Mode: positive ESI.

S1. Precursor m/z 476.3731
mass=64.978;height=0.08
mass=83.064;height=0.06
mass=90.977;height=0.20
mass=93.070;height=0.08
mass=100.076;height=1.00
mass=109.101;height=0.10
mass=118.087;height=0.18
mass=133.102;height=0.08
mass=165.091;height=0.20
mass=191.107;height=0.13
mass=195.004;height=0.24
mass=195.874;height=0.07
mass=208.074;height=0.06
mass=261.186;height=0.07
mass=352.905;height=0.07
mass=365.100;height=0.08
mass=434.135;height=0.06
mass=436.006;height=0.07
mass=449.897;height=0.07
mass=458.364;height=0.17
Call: The ion is C29H50NO4+. Confidence 0.95. Eluted at 5.2 min.
Peaks: 93.070 C7H9+; 100.076 C5H10NO+; 109.101 C8H13+; 118.087 C5H12NO2+; 133.102 C10H13+; 165.091 C10H13O2+; 191.107 C12H15O2+; 261.186 C17H25O2+; 458.364 C29H48NO3+ (loss of H2O)

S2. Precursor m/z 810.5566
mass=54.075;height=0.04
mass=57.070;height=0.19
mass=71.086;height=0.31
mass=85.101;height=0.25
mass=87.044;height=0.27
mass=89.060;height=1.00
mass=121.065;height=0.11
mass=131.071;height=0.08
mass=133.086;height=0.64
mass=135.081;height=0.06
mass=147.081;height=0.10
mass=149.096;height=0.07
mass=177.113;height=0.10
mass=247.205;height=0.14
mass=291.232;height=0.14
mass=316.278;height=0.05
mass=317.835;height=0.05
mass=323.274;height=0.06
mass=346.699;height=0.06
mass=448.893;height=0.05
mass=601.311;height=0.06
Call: Likely formula C41H76O14 ([M+NH4]+, ion C41H80NO14+). Likely class: Phenol ethers. Confidence 0.93. Eluted at 5.7 min.
Peaks: 57.070 C4H9+; 71.086 C5H11+; 85.101 C6H13+; 87.044 C4H7O2+; 89.060 C4H9O2+; 121.065 C8H9O+; 131.071 C6H11O3+; 133.086 C6H13O3+; 135.081 C9H11O+; 147.081 C10H11O+; 149.096 C10H13O+; 177.113 C8H17O4+; 247.205 C17H27O+; 291.232 C19H31O2+; 323.274 C24H35+
Structure candidates for C41H76O14 [M+NH4]+, most likely first: 0.46 CCCCCCCCCc1ccc(OCCOCCOCCOCCOCCOCCOCCOCCOCCOCCOCCOCCOCCO)cc1; 0.07 CCCCCCC(C)(C)c1ccc(OCCOCCOCCOCCOCCOCCOCCOCCOCCOCCOCCOCCOCCO)cc1; 0.05 CCC(C)CCC(CC)c1ccc(OCCOCCOCCOCCOCCOCCOCCOCCOCCOCCOCCOCCOCCO)cc1; 0.04 CCCCCC(C)(CC)c1ccc(OCCOCCOCCOCCOCCOCCOCCOCCOCCOCCOCCOCCOCCO)cc1; 0.38 none of these

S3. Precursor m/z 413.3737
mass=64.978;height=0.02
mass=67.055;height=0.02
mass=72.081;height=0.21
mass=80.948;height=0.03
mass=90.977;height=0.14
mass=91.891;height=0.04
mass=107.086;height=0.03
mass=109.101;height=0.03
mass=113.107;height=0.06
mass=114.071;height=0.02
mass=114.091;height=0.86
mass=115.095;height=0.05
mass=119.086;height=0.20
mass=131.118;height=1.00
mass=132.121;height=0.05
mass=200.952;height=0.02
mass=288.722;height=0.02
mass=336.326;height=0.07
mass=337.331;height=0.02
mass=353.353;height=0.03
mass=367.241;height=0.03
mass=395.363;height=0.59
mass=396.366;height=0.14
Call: Likely formula C24H48N2O3 ([M+H]+, ion C24H49N2O3+). Confidence 1.00. Eluted at 5.3 min.
Peaks: 72.081 C4H10N+; 113.107 C6H13N2+; 114.091 C6H12NO+; 119.086 C9H11+; 131.118 C6H15N2O+; 336.326 C22H42NO+ (loss of C2H7NO2); 395.363 C24H47N2O2+ (loss of H2O)
Structure candidates for C24H48N2O3 [M+H]+, most likely first: 0.17 CCCCCCC(O)CCCCCCCCCCC(=O)NCCCCNC(C)=O (in silico); 0.83 none of these

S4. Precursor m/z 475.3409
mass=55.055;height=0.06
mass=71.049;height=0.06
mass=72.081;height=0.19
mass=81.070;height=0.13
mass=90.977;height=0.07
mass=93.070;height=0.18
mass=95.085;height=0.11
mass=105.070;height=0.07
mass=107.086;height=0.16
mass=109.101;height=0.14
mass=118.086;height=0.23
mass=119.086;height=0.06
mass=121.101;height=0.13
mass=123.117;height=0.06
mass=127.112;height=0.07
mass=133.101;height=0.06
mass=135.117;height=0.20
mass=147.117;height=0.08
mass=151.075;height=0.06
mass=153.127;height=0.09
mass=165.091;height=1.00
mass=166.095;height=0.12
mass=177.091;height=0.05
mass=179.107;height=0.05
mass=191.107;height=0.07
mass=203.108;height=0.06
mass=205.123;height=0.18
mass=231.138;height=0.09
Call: The ion is C29H47O5+. Confidence 0.96. Eluted at 5.6 min.
Peaks: 55.055 C4H7+; 71.049 C4H7O+; 81.070 C6H9+; 93.070 C7H9+; 95.085 C7H11+; 105.070 C8H9+; 107.086 C8H11+; 109.101 C8H13+; 119.086 C9H11+; 121.101 C9H13+; 123.117 C9H15+; 127.112 C8H15O+; 133.101 C10H13+; 135.117 C10H15+; 147.117 C11H15+; 151.075 C9H11O2+; 153.127 C10H17O+; 165.091 C10H13O2+; 177.091 C11H13O2+; 179.107 C11H15O2+; 191.107 C12H15O2+; 203.108 C13H15O2+; 205.123 C13H17O2+; 231.138 C15H19O2+

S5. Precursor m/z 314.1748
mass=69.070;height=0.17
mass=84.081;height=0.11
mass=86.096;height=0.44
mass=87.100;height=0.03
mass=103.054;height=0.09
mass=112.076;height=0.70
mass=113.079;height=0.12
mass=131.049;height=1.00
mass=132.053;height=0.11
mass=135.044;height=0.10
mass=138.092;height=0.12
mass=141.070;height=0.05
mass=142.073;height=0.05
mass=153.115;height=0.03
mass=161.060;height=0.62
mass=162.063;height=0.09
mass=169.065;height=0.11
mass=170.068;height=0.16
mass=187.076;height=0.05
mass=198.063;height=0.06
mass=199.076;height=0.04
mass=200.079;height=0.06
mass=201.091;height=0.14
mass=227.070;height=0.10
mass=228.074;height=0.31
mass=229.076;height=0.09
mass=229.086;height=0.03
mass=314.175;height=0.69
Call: The ion is C19H24NO3+. Confidence 1.00. Eluted at 5.0 min.
Peaks: 69.070 C5H9+; 84.081 C5H10N+; 86.096 C5H12N+; 103.054 C8H7+; 112.076 C6H10NO+; 131.049 C9H7O+; 135.044 C8H7O2+; 138.092 C8H12NO+; 141.070 C11H9+; 161.060 C10H9O2+; 169.065 C12H9O+; 187.076 C12H11O2+; 199.076 C13H11O2+; 201.091 C13H13O2+; 227.070 C14H11O3+ (loss of C5H13N); 314.175 C19H24NO3+ precursor

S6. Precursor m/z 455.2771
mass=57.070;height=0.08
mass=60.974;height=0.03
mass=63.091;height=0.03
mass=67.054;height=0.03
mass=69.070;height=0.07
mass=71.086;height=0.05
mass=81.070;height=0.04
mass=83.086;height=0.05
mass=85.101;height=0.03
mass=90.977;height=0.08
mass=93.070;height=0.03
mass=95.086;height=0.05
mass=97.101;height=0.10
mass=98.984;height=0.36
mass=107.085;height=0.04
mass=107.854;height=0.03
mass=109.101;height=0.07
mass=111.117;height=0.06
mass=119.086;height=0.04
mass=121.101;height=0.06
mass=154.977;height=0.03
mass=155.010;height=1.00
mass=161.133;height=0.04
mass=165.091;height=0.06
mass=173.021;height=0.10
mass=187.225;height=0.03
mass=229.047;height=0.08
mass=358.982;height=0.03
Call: Likely formula C21H43O8P ([M+H]+, ion C21H44O8P+). Likely class: Glycerophospholipids. Confidence 0.95. Eluted at 5.5 min.
Peaks: 57.070 C4H9+; 69.070 C5H9+; 71.086 C5H11+; 81.070 C6H9+; 83.086 C6H11+; 95.086 C7H11+; 97.101 C7H13+; 98.984 H4O4P+; 109.101 C8H13+; 111.117 C8H15+; 121.101 C9H13+; 155.010 C3H8O5P+; 165.091 C10H13O2+; 173.021 C3H10O6P+; 229.047 C6H14O7P+

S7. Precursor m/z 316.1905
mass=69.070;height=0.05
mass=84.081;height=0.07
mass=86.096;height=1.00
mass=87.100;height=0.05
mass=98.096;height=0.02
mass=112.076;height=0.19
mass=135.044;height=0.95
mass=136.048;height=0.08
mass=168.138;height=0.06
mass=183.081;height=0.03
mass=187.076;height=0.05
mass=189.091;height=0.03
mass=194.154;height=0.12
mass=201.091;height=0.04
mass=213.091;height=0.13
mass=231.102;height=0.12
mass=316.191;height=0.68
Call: Formula C19H25NO3, ion [M+H]+. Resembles piperettine (O=C(CCCCC=Cc1ccc2c(c1)OCO2)N1CCCCC1) but not peak for peak; possibly an isomer. Eluted at 5.1 min.
Peaks: 84.081 C5H10N+; 86.096 C5H12N+; 98.096 C6H12N+; 112.076 C6H10NO+; 135.044 C8H7O2+; 187.076 C12H11O2+; 189.091 C12H13O2+; 194.154 C12H20NO+; 213.091 C14H13O2+; 231.102 C14H15O3+ (loss of C5H11N); 316.191 C19H26NO3+ precursor

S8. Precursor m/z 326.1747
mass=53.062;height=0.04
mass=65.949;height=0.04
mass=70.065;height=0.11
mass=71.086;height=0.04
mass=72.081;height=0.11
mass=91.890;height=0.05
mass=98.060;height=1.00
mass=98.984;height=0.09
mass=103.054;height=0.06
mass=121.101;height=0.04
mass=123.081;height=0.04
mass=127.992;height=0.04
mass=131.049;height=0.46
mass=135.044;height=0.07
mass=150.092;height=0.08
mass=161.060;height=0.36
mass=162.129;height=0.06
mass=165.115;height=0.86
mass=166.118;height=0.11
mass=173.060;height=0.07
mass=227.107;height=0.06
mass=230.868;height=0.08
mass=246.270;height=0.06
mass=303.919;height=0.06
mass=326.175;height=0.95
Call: The ion is C20H24NO3+. Confidence 1.00. Eluted at 5.1 min.
Peaks: 70.065 C4H8N+; 71.086 C5H11+; 72.081 C4H10N+; 98.060 C5H8NO+; 103.054 C8H7+; 121.101 C9H13+; 123.081 C8H11O+; 131.049 C9H7O+; 135.044 C8H7O2+; 150.092 C9H12NO+; 161.060 C10H9O2+; 165.115 C10H15NO+•; 173.060 C11H9O2+; 227.107 C15H15O2+ (loss of C5H9NO); 326.175 C20H24NO3+ precursor

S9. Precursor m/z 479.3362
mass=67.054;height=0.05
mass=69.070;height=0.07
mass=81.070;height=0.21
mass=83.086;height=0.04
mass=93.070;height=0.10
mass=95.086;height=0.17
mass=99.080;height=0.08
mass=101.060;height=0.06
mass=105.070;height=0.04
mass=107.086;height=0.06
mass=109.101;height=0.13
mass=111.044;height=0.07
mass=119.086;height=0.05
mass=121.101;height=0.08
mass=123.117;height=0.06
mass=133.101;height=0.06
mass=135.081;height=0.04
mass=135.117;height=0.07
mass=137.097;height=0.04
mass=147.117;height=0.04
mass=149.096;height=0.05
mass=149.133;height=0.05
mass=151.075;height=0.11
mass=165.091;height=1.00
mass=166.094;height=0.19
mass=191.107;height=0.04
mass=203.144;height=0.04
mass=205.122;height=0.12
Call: Tentative composition C28H47O6+. Confidence 0.81. Eluted at 4.8 min.
Peaks: 67.054 C5H7+; 69.070 C5H9+; 81.070 C6H9+; 83.086 C6H11+; 93.070 C7H9+; 95.086 C7H11+; 99.080 C6H11O+; 101.060 C5H9O2+; 105.070 C8H9+; 107.086 C8H11+; 109.101 C8H13+; 111.044 C6H7O2+; 119.086 C9H11+; 121.101 C9H13+; 123.117 C9H15+; 133.101 C10H13+; 135.081 C9H11O+; 135.117 C10H15+; 137.097 C9H13O+; 149.096 C10H13O+; 149.133 C11H17+; 151.075 C9H11O2+; 165.091 C10H13O2+; 191.107 C12H15O2+; 203.144 C14H19O+; 205.122 C13H17O2+

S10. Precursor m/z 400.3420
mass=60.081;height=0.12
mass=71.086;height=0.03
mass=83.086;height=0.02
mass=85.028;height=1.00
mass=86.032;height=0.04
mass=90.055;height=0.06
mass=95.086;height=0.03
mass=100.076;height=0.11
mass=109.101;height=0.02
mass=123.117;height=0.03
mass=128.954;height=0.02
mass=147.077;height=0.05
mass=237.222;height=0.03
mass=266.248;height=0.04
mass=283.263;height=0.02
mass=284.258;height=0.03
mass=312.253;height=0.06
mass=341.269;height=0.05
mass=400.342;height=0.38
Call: Lipid: CAR 16:0 (C23H45NO4, [M+H]+). Eluted at 5.4 min.
Peaks: 60.081 C3H10N+; 85.028 C4H5O2+; 90.055 C3H8NO2+; 100.076 C5H10NO+; 312.253 C18H34NO3+ (loss of C5H12O); 341.269 C20H37O4+ (loss of C3H9N); 400.342 C23H46NO4+ precursor

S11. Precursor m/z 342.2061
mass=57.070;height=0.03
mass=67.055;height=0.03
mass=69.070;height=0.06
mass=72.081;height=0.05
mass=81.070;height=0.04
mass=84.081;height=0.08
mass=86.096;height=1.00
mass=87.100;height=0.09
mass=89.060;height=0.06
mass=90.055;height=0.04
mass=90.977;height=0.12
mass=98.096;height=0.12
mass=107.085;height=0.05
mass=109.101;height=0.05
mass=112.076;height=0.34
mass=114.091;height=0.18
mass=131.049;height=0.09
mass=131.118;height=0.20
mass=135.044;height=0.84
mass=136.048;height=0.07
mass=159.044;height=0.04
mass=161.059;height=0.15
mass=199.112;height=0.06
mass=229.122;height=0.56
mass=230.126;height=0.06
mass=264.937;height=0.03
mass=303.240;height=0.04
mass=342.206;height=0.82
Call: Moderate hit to Pipernonaline, c1(C=CCCCCC=CC(=O)N2CCCCC2)ccc2c(c1)OCO2; C21H27NO3 as [M+H]+. The formula is firmer than the structure. Eluted at 5.5 min.
Peaks: 67.055 C5H7+; 69.070 C5H9+; 81.070 C6H9+; 84.081 C5H10N+; 86.096 C5H12N+; 98.096 C6H12N+; 107.085 C8H11+; 112.076 C6H10NO+; 131.049 C9H7O+; 135.044 C8H7O2+; 159.044 C10H7O2+; 161.059 C10H9O2+; 199.112 C14H15O+; 229.122 C15H17O2+; 342.206 C21H28NO3+ precursor

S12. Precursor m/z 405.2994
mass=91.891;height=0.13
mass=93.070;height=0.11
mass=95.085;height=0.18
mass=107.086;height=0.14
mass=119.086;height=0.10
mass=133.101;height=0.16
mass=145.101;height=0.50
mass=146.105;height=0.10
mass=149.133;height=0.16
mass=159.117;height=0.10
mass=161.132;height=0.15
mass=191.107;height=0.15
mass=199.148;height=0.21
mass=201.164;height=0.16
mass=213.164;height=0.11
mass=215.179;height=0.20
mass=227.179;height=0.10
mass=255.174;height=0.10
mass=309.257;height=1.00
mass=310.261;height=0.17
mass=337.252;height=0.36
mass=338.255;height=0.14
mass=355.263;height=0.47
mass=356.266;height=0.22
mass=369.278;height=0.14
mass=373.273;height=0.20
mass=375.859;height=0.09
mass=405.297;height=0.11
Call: Formula C25H40O4, ion [M+H]+. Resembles methyl (3alpha)-3-hydroxy-12-oxocholan-24-oate (COC(=O)CCC(C)C1CCC2C3CCC4CC(O)CCC4(C)C3CC(=O)C12C) but not peak for peak; possibly an isomer. Eluted at 5.5 min.
Peaks: 93.070 C7H9+; 95.085 C7H11+; 107.086 C8H11+; 119.086 C9H11+; 133.101 C10H13+; 145.101 C11H13+; 149.133 C11H17+; 159.117 C12H15+; 161.132 C12H17+; 199.148 C15H19+; 201.164 C15H21+; 213.164 C16H21+; 215.179 C16H23+; 227.179 C17H23+; 309.257 C23H33+ (loss of C2H8O4); 337.252 C24H33O+ (loss of CH8O3); 355.263 C24H35O2+ (loss of CH6O2); 369.278 C25H37O2+ (loss of 2 H2O); 373.273 C24H37O3+ (loss of CH4O); 405.297 C25H41O4+ precursor

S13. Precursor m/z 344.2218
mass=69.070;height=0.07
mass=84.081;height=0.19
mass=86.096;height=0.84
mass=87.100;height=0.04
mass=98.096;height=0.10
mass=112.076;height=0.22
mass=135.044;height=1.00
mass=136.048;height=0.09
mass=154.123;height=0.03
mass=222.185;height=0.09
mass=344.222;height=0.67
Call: [M+H]+, C21H29NO3, O=C(CCCCCCC=Cc1ccc2c(c1)OCO2)N1CCCCC1, Piperolein B [level 2]. Eluted at 5.7 min.
Peaks: 69.070 C5H9+; 84.081 C5H10N+ tetrahydropyridinium (piperidine type); 86.096 C5H12N+ (*N1CCCCC1); 98.096 C6H12N+; 112.076 C6H10NO+ (*C(=O)N1CCCCC1); 135.044 C8H7O2+; 154.123 C9H16NO+ (*CCCC(=O)N1CCCCC1); 222.185 C14H24NO+ (*C=CCCCCCCC(=O)N1CCCCC1); 344.222 C21H30NO3+ precursor

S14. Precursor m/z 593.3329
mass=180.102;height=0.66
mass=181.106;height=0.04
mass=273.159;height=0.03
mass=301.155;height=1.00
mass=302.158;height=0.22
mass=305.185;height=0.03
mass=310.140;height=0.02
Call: The ion is C33H45N4O6+. Confidence 1.00. Eluted at 5.6 min.
Peaks: 180.102 C10H14NO2+; 301.155 C17H21N2O3+

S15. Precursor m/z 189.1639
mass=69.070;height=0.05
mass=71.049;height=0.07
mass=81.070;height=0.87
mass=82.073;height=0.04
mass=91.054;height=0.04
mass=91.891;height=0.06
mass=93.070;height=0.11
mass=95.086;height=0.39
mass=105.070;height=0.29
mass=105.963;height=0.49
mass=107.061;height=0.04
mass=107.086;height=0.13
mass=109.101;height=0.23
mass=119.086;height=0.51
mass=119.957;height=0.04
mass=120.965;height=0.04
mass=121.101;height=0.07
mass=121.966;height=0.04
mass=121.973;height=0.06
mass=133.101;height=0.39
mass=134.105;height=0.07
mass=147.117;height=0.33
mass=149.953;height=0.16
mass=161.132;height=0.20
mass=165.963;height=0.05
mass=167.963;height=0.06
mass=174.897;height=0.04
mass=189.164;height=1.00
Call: The ion is C14H21+. Confidence 1.00. Eluted at 5.4 min.
Peaks: 69.070 C5H9+; 81.070 C6H9+; 91.054 C7H7+ (loss of C7H14); 93.070 C7H9+ (loss of C7H12); 95.086 C7H11+ (loss of C7H10); 105.070 C8H9+ (loss of C6H12); 107.086 C8H11+ (loss of C6H10); 109.101 C8H13+ (loss of C6H8); 119.086 C9H11+ (loss of C5H10); 121.101 C9H13+ (loss of C5H8); 133.101 C10H13+ (loss of C4H8); 147.117 C11H15+ (loss of C3H6); 161.132 C12H17+ (loss of C2H4); 189.164 C14H21+ precursor

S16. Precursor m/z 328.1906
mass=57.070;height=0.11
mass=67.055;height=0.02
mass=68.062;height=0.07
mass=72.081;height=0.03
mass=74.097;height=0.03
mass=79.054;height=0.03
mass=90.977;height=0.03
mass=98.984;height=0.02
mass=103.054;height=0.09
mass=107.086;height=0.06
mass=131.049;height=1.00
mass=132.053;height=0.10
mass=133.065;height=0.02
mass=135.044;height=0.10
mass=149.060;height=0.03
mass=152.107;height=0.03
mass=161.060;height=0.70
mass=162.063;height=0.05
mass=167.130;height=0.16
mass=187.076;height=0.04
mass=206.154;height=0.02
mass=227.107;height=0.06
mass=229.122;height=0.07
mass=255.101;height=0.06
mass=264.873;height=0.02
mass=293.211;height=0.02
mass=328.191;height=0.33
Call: The ion is C20H26NO3+. Confidence 1.00. Eluted at 5.2 min.
Peaks: 57.070 C4H9+; 103.054 C8H7+; 107.086 C8H11+; 131.049 C9H7O+; 135.044 C8H7O2+; 161.060 C10H9O2+; 187.076 C12H11O2+; 227.107 C15H15O2+; 229.122 C15H17O2+ (loss of C5H9NO); 255.101 C16H15O3+ (loss of C4H11N); 328.191 C20H26NO3+ precursor

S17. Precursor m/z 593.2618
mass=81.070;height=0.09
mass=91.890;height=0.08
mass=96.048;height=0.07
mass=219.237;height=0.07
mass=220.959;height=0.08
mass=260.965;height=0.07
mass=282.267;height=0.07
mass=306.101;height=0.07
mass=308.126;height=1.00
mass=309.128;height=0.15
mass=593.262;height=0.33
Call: The ion is C34H38N2NaO6+. Confidence 0.95. Eluted at 5.5 min.
Peaks: 81.070 C6H9+; 308.126 C17H19NNaO3+; 593.262 C34H38N2NaO6+ precursor

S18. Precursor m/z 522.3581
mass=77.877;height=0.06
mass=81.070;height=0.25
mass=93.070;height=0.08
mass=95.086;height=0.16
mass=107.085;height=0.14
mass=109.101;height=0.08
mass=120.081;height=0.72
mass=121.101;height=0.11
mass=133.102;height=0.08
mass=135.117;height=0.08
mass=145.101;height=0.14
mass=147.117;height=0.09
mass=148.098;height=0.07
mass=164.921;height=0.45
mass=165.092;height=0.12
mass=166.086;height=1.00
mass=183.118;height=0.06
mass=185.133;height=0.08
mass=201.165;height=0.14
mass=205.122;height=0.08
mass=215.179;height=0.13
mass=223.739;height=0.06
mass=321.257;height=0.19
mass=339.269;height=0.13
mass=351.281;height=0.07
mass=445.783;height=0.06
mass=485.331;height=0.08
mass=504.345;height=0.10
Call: The ion is C33H48NO4+. Confidence 0.98. Eluted at 4.9 min.
Peaks: 81.070 C6H9+; 93.070 C7H9+; 95.086 C7H11+; 107.085 C8H11+; 109.101 C8H13+; 120.081 C8H10N+; 121.101 C9H13+; 133.102 C10H13+; 135.117 C10H15+; 145.101 C11H13+; 147.117 C11H15+; 165.092 C10H13O2+; 166.086 C9H12NO2+; 183.118 C14H15+; 185.133 C14H17+; 201.165 C15H21+; 205.122 C13H17O2+; 215.179 C16H23+; 321.257 C24H33+; 339.269 C24H35O+
Structure candidates, most likely first: 0.30 CC(CCC(=O)NC(Cc1ccccc1)C(=O)O)C1CCC2C3CC=C4CC(O)CCC4(C)C3CCC12C as [M+H]+; 0.08 Phe-DCA, CC(CCC(=O)NC(Cc1ccccc1)C(=O)O)C1CCC2C3CCC4CC(O)CCC4(C)C3CC(O)C12C as [M+H-H2O]+; 0.07 Phenylalanine conjugated chenodeoxycholic acid, CC(CCC(=O)NC(Cc1ccccc1)C(=O)O)C1CCC2C3C(O)CC4CC(O)CCC4(C)C3CCC12C as [M+H-H2O]+; 0.55 none of these

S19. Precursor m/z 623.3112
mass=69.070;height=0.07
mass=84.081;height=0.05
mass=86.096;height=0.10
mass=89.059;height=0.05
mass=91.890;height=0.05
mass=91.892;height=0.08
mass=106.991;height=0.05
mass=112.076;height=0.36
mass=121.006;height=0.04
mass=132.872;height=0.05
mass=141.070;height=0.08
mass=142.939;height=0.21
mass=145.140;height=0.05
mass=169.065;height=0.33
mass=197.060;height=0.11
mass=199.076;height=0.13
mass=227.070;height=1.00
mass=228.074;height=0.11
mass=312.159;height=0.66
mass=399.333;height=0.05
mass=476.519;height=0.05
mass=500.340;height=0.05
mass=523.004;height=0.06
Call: The ion is C38H43N2O6+. Confidence 0.99. Eluted at 5.0 min.
Peaks: 69.070 C5H9+; 84.081 C5H10N+; 86.096 C5H12N+; 112.076 C6H10NO+; 141.070 C11H9+; 169.065 C12H9O+; 197.060 C13H9O2+; 199.076 C13H11O2+; 227.070 C14H11O3+; 312.159 C19H22NO3+

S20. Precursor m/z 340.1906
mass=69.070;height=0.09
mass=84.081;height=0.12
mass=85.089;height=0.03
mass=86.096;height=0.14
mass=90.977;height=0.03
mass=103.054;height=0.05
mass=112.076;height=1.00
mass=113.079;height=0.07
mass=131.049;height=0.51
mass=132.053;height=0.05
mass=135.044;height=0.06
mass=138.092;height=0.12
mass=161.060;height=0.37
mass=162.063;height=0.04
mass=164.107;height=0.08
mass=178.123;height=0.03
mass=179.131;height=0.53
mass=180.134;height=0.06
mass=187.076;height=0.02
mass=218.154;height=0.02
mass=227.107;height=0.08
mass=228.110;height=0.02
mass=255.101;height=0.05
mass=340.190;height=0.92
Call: The ion is C21H26NO3+. Likely class: Benzodioxoles. Confidence 0.99. Eluted at 5.4 min.
Peaks: 69.070 C5H9+; 84.081 C5H10N+; 86.096 C5H12N+; 103.054 C8H7+; 112.076 C6H10NO+; 131.049 C9H7O+; 135.044 C8H7O2+; 138.092 C8H12NO+; 161.060 C10H9O2+; 164.107 C10H14NO+; 179.131 C11H17NO+•; 227.107 C15H15O2+; 255.101 C16H15O3+ (loss of C5H11N); 340.190 C21H26NO3+ precursor

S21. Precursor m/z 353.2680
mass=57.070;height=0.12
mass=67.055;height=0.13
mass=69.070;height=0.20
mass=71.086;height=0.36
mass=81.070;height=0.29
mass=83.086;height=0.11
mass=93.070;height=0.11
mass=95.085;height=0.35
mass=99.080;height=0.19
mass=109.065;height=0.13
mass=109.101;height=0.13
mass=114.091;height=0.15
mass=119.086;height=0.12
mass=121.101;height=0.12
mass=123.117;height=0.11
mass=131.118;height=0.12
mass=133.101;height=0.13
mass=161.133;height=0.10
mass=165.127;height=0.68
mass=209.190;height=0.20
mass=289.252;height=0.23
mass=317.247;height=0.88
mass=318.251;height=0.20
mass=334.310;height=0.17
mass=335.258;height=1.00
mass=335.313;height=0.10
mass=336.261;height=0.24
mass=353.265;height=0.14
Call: Likely formula C21H36O4 ([M+H]+, ion C21H37O4+). Confidence 0.92. Eluted at 5.7 min.
Peaks: 57.070 C4H9+; 67.055 C5H7+; 69.070 C5H9+; 71.086 C5H11+; 81.070 C6H9+; 83.086 C6H11+; 93.070 C7H9+; 95.085 C7H11+; 99.080 C6H11O+; 109.065 C7H9O+; 109.101 C8H13+; 119.086 C9H11+; 121.101 C9H13+; 123.117 C9H15+; 133.101 C10H13+; 161.133 C12H17+; 165.127 C11H17O+; 209.190 C14H25O+; 289.252 C20H33O+ (loss of CH2O2 + H2O); 317.247 C21H33O2+ (loss of 2 H2O); 335.258 C21H35O3+ (loss of H2O); 353.265 C21H37O4+ precursor

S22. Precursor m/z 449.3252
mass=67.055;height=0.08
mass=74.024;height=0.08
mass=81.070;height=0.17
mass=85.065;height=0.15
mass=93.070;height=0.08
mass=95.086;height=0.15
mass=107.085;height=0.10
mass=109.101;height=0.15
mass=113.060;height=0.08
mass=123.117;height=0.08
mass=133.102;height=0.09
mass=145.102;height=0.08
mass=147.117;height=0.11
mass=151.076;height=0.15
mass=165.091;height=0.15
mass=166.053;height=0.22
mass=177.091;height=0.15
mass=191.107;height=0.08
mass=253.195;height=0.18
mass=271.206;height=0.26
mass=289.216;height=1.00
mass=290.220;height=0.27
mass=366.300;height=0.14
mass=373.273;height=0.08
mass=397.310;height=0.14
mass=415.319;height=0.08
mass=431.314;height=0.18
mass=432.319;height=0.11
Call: The ion is C27H45O5+. Confidence 1.00. Eluted at 5.0 min.
Peaks: 67.055 C5H7+; 81.070 C6H9+; 85.065 C5H9O+; 93.070 C7H9+; 95.086 C7H11+; 107.085 C8H11+; 109.101 C8H13+; 113.060 C6H9O2+; 123.117 C9H15+; 133.102 C10H13+; 145.102 C11H13+; 147.117 C11H15+; 151.076 C9H11O2+; 165.091 C10H13O2+; 177.091 C11H13O2+; 191.107 C12H15O2+; 271.206 C19H27O+; 289.216 C19H29O2+; 373.273 C24H37O3+ (loss of C3H8O2); 431.314 C27H43O4+ (loss of H2O)

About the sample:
Sample origin: Homo sapiens
MS platform: Q Exactive
Study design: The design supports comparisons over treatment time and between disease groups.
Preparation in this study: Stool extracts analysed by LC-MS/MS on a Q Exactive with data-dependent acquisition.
Clinical group: Crohn's disease
Time: week 3
Material: feces
Data set: Untargeted Metabolomics Samples UCSD
